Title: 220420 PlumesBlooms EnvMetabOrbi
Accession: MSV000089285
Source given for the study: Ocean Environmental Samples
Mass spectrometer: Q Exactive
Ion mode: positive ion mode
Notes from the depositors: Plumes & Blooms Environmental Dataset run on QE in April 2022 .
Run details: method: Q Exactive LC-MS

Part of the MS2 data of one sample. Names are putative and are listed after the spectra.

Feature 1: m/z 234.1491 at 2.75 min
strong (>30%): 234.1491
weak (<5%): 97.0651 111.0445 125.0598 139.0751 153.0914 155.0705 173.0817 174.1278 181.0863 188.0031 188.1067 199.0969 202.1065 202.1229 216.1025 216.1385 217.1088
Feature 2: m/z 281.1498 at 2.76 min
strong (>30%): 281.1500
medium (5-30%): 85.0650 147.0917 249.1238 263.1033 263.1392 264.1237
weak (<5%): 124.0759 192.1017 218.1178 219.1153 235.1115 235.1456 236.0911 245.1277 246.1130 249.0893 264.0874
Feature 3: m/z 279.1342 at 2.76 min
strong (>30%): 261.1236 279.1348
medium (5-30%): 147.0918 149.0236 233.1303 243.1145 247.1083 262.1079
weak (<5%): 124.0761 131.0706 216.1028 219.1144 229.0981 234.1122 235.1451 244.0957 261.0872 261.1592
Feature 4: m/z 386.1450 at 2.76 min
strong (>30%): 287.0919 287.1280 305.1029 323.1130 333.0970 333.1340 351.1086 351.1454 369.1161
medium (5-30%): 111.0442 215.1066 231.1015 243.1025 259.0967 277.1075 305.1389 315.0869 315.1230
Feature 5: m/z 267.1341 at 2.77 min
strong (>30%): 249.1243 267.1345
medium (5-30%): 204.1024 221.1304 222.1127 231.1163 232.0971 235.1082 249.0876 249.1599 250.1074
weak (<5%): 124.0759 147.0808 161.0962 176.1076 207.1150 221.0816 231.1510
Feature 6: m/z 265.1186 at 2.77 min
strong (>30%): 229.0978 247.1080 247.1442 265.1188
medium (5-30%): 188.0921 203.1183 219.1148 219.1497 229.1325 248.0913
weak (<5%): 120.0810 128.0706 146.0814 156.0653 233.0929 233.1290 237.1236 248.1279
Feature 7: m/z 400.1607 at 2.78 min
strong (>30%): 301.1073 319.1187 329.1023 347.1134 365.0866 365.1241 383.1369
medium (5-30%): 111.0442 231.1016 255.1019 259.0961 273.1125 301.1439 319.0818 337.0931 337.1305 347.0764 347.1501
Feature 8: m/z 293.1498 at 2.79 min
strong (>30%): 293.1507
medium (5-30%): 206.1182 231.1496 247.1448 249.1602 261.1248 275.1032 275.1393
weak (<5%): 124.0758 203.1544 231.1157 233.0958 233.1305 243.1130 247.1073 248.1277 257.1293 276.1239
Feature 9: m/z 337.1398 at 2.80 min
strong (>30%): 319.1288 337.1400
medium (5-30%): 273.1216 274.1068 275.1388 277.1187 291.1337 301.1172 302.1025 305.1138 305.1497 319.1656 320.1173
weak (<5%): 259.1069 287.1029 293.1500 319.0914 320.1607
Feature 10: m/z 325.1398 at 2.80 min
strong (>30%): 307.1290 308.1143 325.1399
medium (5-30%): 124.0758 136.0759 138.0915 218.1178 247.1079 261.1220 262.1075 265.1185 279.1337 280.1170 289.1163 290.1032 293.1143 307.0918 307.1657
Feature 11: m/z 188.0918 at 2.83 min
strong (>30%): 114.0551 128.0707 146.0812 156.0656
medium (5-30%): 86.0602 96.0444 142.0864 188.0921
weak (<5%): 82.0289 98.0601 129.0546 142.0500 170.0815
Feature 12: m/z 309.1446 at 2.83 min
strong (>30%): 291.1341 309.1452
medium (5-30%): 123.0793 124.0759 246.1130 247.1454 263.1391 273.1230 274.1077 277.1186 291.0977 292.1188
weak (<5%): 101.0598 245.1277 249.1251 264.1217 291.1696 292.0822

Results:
1 (234.1491): Ion formula C14H20NO2+; adduct and structure open.
Assigned peaks: 234.1491 C14H20NO2+ precursor | 216.1385 C14H18NO+ loss of H2O | 202.1229 C13H16NO+ loss of CH4O | 188.1067 C12H14NO+ loss of C2H6O | 174.1278 C12H16N+ loss of C2H4O2 | 153.0914 C9H13O2+ loss of C5H7N | 139.0751 C8H11O2+ loss of C6H9N | 125.0598 C7H9O2+ | 111.0445 C6H7O2+ | 97.0651 C6H9O+
2 (281.1498): Ion formula C14H21N2O4+; adduct and structure open. (p = 0.91).
Assigned peaks: 281.1500 C14H21N2O4+ precursor | 264.1237 C14H18NO4+ loss of NH3 | 263.1392 C14H19N2O3+ loss of H2O | 249.1238 C13H17N2O3+ loss of CH4O | 246.1130 C14H16NO3+ loss of H2O + NH3 | 236.0911 C12H14NO4+ loss of C2H7N | 218.1178 C13H16NO2+ loss of CH5NO2 | 192.1017 C11H14NO2+ loss of C3H7NO2 | 147.0917 C9H11N2+ | 124.0759 C7H10NO+ | 85.0650 C5H9O+
3 (279.1342): Ion formula C14H19N2O4+; adduct and structure open.
Assigned peaks: 279.1348 C14H19N2O4+ precursor | 262.1079 C14H16NO4+ loss of NH3 | 261.1236 C14H17N2O3+ loss of H2O | 247.1083 C13H15N2O3+ loss of CH4O | 235.1451 C13H19N2O2+ loss of CO2 | 234.1122 C13H16NO3+ loss of CH3NO | 229.0981 C13H13N2O2+ loss of CH6O2 | 216.1028 C13H14NO2+ loss of CH5NO2 | 149.0236 C8H5O3+ | 147.0918 C9H11N2+ | 131.0706 C6H11O3+ | 124.0761 C7H10NO+
4 (386.1450): Likely formula C17H20O9 ([M+NH4]+, ion C17H24NO9+).
Assigned peaks: 351.1086 C17H19O8+ loss of H2O + NH3 | 333.0970 C17H17O7+ loss of 2 H2O + NH3 | 323.1130 C16H19O7+ loss of CH5NO2 | 315.0869 C17H15O6+ loss of H9NO3 | 305.1029 C16H17O6+ loss of CH7NO3 | 287.0919 C16H15O5+ loss of CH9NO4 | 277.1075 C15H17O5+ | 259.0967 C15H15O4+ | 243.1025 C15H15O3+ | 231.1015 C14H15O3+ | 215.1066 C14H15O2+ | 111.0442 C6H7O2+
5 (267.1341): Likely formula C13H18N2O4 ([M+H]+, ion C13H19N2O4+).
Assigned peaks: 267.1345 C13H19N2O4+ precursor | 250.1074 C13H16NO4+ loss of NH3 | 249.1243 C13H17N2O3+ loss of H2O | 235.1082 C12H15N2O3+ loss of CH4O | 232.0971 C13H14NO3+ loss of H2O + NH3 | 222.1127 C12H16NO3+ loss of CH3NO | 221.0816 C12H13O4+ loss of CH6N2 | 204.1024 C12H14NO2+ loss of CH5NO2 | 176.1076 C11H14NO+ loss of C2H5NO3 | 161.0962 C11H13O+ | 147.0808 C10H11O+ | 124.0759 C7H10NO+
6 (265.1186): Ion formula C13H17N2O4+; adduct and structure open.
Assigned peaks: 265.1188 C13H17N2O4+ precursor | 248.0913 C13H14NO4+ loss of NH3 | 247.1080 C13H15N2O3+ loss of H2O | 237.1236 C12H17N2O3+ loss of CO | 233.0929 C12H13N2O3+ loss of CH4O | 229.0978 C13H13N2O2+ loss of 2 H2O | 203.1183 C12H15N2O+ loss of CH2O3 | 188.0921 C8H14NO4+ loss of C5H3N | 156.0653 C7H10NO3+ | 146.0814 C6H12NO3+ | 128.0706 C6H10NO2+ | 120.0810 C8H10N+
7 (400.1607): Likely formula C18H22O9 ([M+NH4]+, ion C18H26NO9+). (p = 0.98).
Assigned peaks: 365.1241 C18H21O8+ loss of H2O + NH3 | 347.1134 C18H19O7+ loss of 2 H2O + NH3 | 337.0931 C16H17O8+ loss of C2H9NO | 329.1023 C18H17O6+ loss of H9NO3 | 319.1187 C17H19O6+ loss of CH7NO3 | 319.0818 C16H15O7+ loss of C2H11NO2 | 301.1073 C17H17O5+ loss of CH9NO4 | 273.1125 C16H17O4+ | 259.0961 C15H15O4+ | 255.1019 C16H15O3+ | 231.1016 C14H15O3+ | 111.0442 C6H7O2+
8 (293.1498): Ion formula C15H21N2O4+; adduct and structure open. (p = 1.00).
Assigned peaks: 293.1507 C15H21N2O4+ precursor | 276.1239 C15H18NO4+ loss of NH3 | 275.1393 C15H19N2O3+ loss of H2O | 257.1293 C15H17N2O2+ loss of 2 H2O | 249.1602 C14H21N2O2+ loss of CO2 | 248.1277 C14H18NO3+ loss of CH3NO | 247.1448 C14H19N2O2+ loss of CH2O2 | 247.1073 C13H15N2O3+ loss of C2H6O | 243.1130 C14H15N2O2+ loss of CH6O2 | 231.1496 C14H19N2O+ loss of CH2O3 | 206.1182 C12H16NO2+ loss of C3H5NO2 | 203.1544 C13H19N2+ loss of C2H2O4 | 124.0758 C7H10NO+
9 (337.1398): Ion formula C16H21N2O6+; adduct and structure open. (p = 0.99).
Assigned peaks: 337.1400 C16H21N2O6+ precursor | 319.1288 C16H19N2O5+ loss of H2O | 305.1138 C15H17N2O5+ loss of CH4O | 302.1025 C16H16NO5+ loss of H2O + NH3 | 293.1500 C15H21N2O4+ loss of CO2 | 291.1337 C15H19N2O4+ loss of CH2O2 | 287.1029 C15H15N2O4+ loss of CH6O2 | 277.1187 C14H17N2O4+ loss of C2H4O2 | 275.1388 C15H19N2O3+ loss of CH2O3 | 274.1068 C15H16NO4+ loss of CH5NO2 | 273.1216 C12H19NO6+•
10 (325.1398): Ion formula C15H21N2O6+; adduct and structure open.
Assigned peaks: 325.1399 C15H21N2O6+ precursor | 307.1290 C15H19N2O5+ loss of H2O | 293.1143 C14H17N2O5+ loss of CH4O | 290.1032 C15H16NO5+ loss of H2O + NH3 | 279.1337 C14H19N2O4+ loss of CH2O2 | 265.1185 C13H17N2O4+ loss of C2H4O2 | 262.1075 C14H16NO4+ loss of CH5NO2 | 247.1079 C13H15N2O3+ loss of C2H6O3 | 218.1178 C13H16NO2+ | 138.0915 C8H12NO+ | 136.0759 C8H10NO+ | 124.0758 C7H10NO+
11 (188.0918): Ion formula C8H14NO4+; adduct and structure open.
Assigned peaks: 188.0921 C8H14NO4+ precursor | 156.0656 C7H10NO3+ loss of CH4O | 146.0812 C6H12NO3+ loss of C2H2O | 142.0864 C7H12NO2+ loss of CH2O2 | 142.0500 C6H8NO3+ loss of C2H6O | 128.0707 C6H10NO2+ loss of C2H4O2 | 114.0551 C5H8NO2+ loss of C3H6O2 | 96.0444 C5H6NO+ loss of C3H8O3 | 86.0602 C4H8NO+ | 82.0289 C4H4NO+
12 (309.1446): Ion formula C15H21N2O5+; adduct and structure open. (p = 0.99).
Assigned peaks: 309.1452 C15H21N2O5+ precursor | 292.1188 C15H18NO5+ loss of NH3 | 291.1341 C15H19N2O4+ loss of H2O | 277.1186 C14H17N2O4+ loss of CH4O | 274.1077 C15H16NO4+ loss of H2O + NH3 | 273.1230 C15H17N2O3+ loss of 2 H2O | 263.1391 C14H19N2O3+ loss of CH2O2 | 246.1130 C14H16NO3+ loss of CH5NO2 | 124.0759 C7H10NO+ | 101.0598 C5H9O2+
